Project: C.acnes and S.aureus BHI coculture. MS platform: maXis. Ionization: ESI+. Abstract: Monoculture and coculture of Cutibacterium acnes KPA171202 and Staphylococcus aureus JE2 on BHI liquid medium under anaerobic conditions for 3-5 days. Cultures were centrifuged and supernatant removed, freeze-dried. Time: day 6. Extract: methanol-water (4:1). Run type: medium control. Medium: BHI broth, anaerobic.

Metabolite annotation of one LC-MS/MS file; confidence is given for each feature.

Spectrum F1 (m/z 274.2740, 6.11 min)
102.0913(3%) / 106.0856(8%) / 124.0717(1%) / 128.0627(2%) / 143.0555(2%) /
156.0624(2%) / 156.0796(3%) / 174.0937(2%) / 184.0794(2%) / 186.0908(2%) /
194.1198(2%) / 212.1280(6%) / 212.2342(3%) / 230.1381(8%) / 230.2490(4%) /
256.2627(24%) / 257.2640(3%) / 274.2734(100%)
Composition C16H36NO2+; not identified further. (p = 0.99).
Peak formulas, by exact mass: 102.0913: C5H12NO+ (loss of C11H24O) | 106.0856: C4H12NO2+ (loss of C12H24) | 256.2627: C16H34NO+ (loss of H2O) | 274.2734: precursor
Structure candidates, most likely first: Palmitic acid, CCCCCCCCCCCCCCCC(=O)O as [M+NH4]+: 0.25 | Lauryldiethanolamine, CCCCCCCCCCCCN(CCO)CCO as [M+H]+: 0.06 | none of these: 0.69

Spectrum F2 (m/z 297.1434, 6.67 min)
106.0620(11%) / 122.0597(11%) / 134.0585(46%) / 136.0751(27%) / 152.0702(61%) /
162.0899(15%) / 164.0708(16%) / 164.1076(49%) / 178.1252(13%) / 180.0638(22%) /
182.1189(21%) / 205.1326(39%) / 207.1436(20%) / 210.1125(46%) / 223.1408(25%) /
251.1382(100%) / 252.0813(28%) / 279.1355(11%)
Likely formula C14H20N2O5 ([M+H]+, ion C14H21N2O5+). (p = 0.94).
Peak formulas, by exact mass: 122.0597: C7H8NO+ (loss of C7H13NO4) | 134.0585: C8H8NO+ (loss of C6H13NO4) | 136.0751: C8H10NO+ (loss of C6H11NO4) | 152.0702: C8H10NO2+ (loss of C6H11NO3) | 162.0899: C10H12NO+ (loss of C4H9NO4) | 164.0708: C9H10NO2+ (loss of C5H11NO3) | 180.0638: C9H10NO3+ (loss of C5H11NO2) | 205.1326: C12H17N2O+ (loss of C2H4O4) | 251.1382: C13H19N2O3+ (loss of CH2O2)

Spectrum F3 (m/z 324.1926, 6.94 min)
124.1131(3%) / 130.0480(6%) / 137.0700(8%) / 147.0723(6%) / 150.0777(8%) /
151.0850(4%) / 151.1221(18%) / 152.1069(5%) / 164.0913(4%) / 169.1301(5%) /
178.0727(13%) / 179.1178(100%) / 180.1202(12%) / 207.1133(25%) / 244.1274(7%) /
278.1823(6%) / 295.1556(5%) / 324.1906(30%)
Likely formula C16H25N3O4 ([M+H]+, ion C16H26N3O4+). Likely class: Carboxylic acids and derivatives. (p = 0.92).
Peak formulas, by exact mass: 137.0700: C7H9N2O+ (loss of C9H17NO3) | 151.1221: C9H15N2+ (loss of C7H11NO4) | 152.1069: C9H14NO+ (loss of C7H12N2O3) | 178.0727: C9H10N2O2+• | 179.1178: C10H15N2O+ (loss of C6H11NO3) | 244.1274: C10H18N3O4+ (loss of C6H8) | 324.1906: precursor

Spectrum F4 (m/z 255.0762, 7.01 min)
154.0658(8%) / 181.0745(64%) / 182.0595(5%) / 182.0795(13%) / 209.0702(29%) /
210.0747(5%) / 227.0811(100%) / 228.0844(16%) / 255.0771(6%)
Likely formula C14H10N2O3 ([M+H]+, ion C14H11N2O3+). (p = 0.99).
Peak formulas, by exact mass: 181.0745: C12H9N2+ (loss of C2H2O3) | 182.0595: C12H8NO+ (loss of C2H3NO2) | 209.0702: C13H9N2O+ (loss of CH2O2) | 227.0811: C13H11N2O2+ (loss of CO) | 255.0771: precursor
Structure candidates for C14H10N2O3 [M+H]+, most likely first: 9H-Pyrido(3,4-b)indole-3-carboxylic acid, 1-acetyl-, CC(=O)c1nc(C(=O)O)cc2c1[nH]c1ccccc12: 0.15 | O=C(O)c1cc2c([nH]c3ccccc32)c(C=CO)n1 (in silico): 0.10 | none of these: 0.75

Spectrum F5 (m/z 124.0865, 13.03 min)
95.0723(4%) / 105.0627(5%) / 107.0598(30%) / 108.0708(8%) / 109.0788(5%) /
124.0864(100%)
Likely formula C6H9N3 ([M+H]+, ion C6H10N3+). (p = 0.95).
Peak formulas, by exact mass: 107.0598: C6H7N2+ (loss of NH3) | 124.0864: precursor
Structure candidates for C6H9N3 [M+H]+, most likely first: benzene-1,3,5-triamine, Nc1cc(N)cc(N)c1: 0.38 | benzene-1,2,4-triamine, Nc1ccc(N)c(N)c1: 0.27 | 3-imidazol-2-ylidenepropan-1-amine, NCCC=C1N=CC=N1: 0.06 | none of these: 0.29
